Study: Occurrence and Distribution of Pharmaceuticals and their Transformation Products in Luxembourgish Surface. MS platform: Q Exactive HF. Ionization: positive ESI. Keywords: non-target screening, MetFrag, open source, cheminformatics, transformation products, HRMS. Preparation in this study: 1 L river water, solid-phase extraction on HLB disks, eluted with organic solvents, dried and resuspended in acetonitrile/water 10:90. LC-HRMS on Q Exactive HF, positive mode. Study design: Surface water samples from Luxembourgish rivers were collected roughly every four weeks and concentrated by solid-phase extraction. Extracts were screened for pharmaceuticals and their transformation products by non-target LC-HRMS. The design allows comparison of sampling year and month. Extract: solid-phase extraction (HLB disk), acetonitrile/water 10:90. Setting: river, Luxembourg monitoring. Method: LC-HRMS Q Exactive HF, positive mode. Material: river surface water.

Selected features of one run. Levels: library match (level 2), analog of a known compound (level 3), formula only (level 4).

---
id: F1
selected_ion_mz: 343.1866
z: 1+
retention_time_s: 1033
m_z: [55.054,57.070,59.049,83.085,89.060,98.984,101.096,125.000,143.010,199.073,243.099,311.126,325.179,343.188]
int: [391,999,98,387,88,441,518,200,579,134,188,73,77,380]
ann: ["C4H7+","C4H9+","C3H7O+","C6H11+","C4H9O2+","H4O4P+","C6H13O+","C2H6O4P+","C2H8O5P+","C6H16O5P+","C8H20O6P+",null,null,"C14H32O7P+ precursor"]
ID: Ion C14H32O7P+, likely [M+H]+ of C14H31O7P; structure open. Class: Organic phosphoric acids and derivatives. Confidence 0.95.
Chance of each structure for C14H31O7P [M+H]+: bis(2-butoxyethyl) 2-hydroxyethyl phosphate, CCCCOCCOP(=O)(OCCO)OCCOCCCC: 30%; CCCCOCCOCCOP(=O)(O)OCCOCCCC (in silico): 11%; none of these: 59%

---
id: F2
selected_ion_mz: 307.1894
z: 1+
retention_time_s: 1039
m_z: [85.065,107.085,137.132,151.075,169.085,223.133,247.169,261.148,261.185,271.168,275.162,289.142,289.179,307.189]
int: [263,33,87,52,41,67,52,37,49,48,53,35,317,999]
ann: ["C5H9O+","C8H11+","C10H17+","C9H11O2+","C9H13O3+","C13H19O3+ (loss of C5H8O)","C16H23O2+ (loss of C2H4O2)","C16H21O3+ (loss of C2H6O)","C17H25O2+ (loss of CH2O2)","C18H23O2+ (loss of 2 H2O)",null,null,"C18H25O3+ (loss of H2O)","C18H27O4+ precursor"]
ID: Composition C18H27O4+; not identified further. Confidence 0.98.

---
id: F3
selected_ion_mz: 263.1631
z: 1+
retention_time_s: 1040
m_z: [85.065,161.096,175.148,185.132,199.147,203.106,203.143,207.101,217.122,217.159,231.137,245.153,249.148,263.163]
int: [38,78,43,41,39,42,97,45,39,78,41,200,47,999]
ann: ["C5H9O+","C11H13O+","C13H19+ (loss of C3H4O3)","C14H17+ (loss of C2H6O3)","C15H19+ (loss of CH2O2 + H2O)","C13H15O2+ (loss of C3H8O)","C14H19O+ (loss of C2H4O2)","C12H15O3+ (loss of C4H8)","C14H17O2+ (loss of C2H6O)","C15H21O+ (loss of CH2O2)","C15H19O2+ (loss of CH4O)","C16H21O2+ (loss of H2O)","C15H21O3+ (loss of CH2)","C16H23O3+ precursor"]
ID: Composition C16H23O3+; not identified further. Confidence 1.00.

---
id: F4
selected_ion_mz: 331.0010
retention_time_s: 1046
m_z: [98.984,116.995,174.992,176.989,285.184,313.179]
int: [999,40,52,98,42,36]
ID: No confident match or formula.

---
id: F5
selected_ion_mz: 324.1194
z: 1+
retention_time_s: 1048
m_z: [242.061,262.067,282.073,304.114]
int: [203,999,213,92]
ann: [null,"C14H10F2NO2+ (loss of C3H7F)","C14H11F3NO2+ (loss of C3H6)","C17H16F2NO2+ (loss of HF)"]
ID: [M+H]+ of Flutolanil (C17H16F3NO2); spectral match. c1(OC(C)C)cccc(NC(=O)c2ccccc2C(F)(F)F)c1

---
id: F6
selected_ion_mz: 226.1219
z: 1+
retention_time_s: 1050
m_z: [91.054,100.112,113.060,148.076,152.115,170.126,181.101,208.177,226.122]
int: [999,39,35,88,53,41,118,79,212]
ann: ["C7H7+",null,null,"C9H10NO+ (loss of C6H6)",null,null,"C14H13+ (loss of CH3NO)",null,"C15H16NO+ precursor"]
ID: Composition C15H16NO+; not identified further. Confidence 1.00.

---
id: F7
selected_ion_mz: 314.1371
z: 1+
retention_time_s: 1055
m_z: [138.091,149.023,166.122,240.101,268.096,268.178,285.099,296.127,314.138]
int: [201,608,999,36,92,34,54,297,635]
ann: ["C8H12NO+","C8H5O3+","C10H16NO+","C15H14NO2+ (loss of C3H6O2)","C16H14NO3+ (loss of C2H6O)",null,null,"C18H18NO3+ (loss of H2O)","C18H20NO4+ precursor"]
ID: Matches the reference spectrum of 2-[4-(Diethylamino)-2-hydroxybenzoyl]benzoic acid. Formula C18H19NO4, ion [M+H]+, structure c1(C(=O)c2ccccc2C(=O)O)ccc(N(CC)CC)cc1O.

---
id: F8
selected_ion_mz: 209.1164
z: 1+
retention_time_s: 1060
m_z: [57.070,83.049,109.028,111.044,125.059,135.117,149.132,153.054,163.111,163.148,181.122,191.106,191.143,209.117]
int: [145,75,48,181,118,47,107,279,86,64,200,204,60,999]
ann: ["C4H9+","C5H7O+","C6H5O2+","C6H7O2+ (loss of C6H10O)","C7H9O2+ (loss of C5H8O)","C10H15+ (loss of C2H2O3)",null,"C8H9O3+ (loss of C4H8)","C11H15O+ (loss of CH2O2)",null,"C11H17O2+ (loss of CO)","C12H15O2+ (loss of H2O)",null,"C12H17O3+ precursor"]
ID: Composition C12H17O3+; not identified further. Confidence 1.00.

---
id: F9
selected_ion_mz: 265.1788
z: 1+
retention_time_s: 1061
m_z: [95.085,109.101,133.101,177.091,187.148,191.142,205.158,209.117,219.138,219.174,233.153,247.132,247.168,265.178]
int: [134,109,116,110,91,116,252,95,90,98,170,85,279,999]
ann: ["C7H11+","C8H13+","C10H13+","C11H13O2+ (loss of C5H12O)","C14H19+ (loss of C2H6O3)","C13H19O+ (loss of C3H6O2)","C14H21O+ (loss of C2H4O2)","C12H17O3+ (loss of C4H8)","C14H19O2+ (loss of C2H6O)","C15H23O+ (loss of CH2O2)","C15H21O2+ (loss of CH4O)",null,"C16H23O2+ (loss of H2O)","C16H25O3+ precursor"]
ID: Composition C16H25O3+; not identified further. Confidence 0.99.

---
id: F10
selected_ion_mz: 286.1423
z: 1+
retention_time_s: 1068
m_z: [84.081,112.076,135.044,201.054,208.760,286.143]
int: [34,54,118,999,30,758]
ann: ["C5H10N+ tetrahydropyridinium (piperidine type)","C6H10NO+","C8H7O2+","C12H9O3+ (loss of C5H11N)",null,"C17H20NO3+ precursor"]
ID: [M+H]+, C17H19NO3, O=C(C=CC=Cc1ccc2c(c1)OCO2)N1CCCCC1, Piperine [level 2]. Belongs to Alkaloids and derivatives.

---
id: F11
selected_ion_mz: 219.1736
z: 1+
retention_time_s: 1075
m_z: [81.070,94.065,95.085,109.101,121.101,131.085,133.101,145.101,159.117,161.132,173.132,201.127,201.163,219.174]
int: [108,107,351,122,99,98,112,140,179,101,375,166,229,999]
ann: ["C6H9+",null,"C7H11+","C8H13+","C9H13+ (loss of C6H10O)","C10H11+ (loss of C5H12O)","C10H13+ (loss of C5H10O)","C11H13+ (loss of C4H10O)","C12H15+ (loss of C3H8O)","C12H17+ (loss of C3H6O)","C13H17+ (loss of C2H6O)",null,"C15H21+ (loss of H2O)","C15H23O+ precursor"]
ID: Composition C15H23O+; not identified further. Confidence 1.00.

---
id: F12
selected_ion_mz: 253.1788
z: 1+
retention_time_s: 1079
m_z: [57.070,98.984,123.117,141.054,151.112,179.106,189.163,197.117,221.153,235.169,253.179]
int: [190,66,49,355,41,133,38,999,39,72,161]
ann: ["C4H9+",null,"C9H15+","C7H9O3+","C10H15O+","C11H15O2+ (loss of C4H10O)",null,"C11H17O3+ (loss of C4H8)",null,"C15H23O2+ (loss of H2O)","C15H25O3+ precursor"]
ID: Composition C15H25O3+; not identified further. Confidence 1.00.
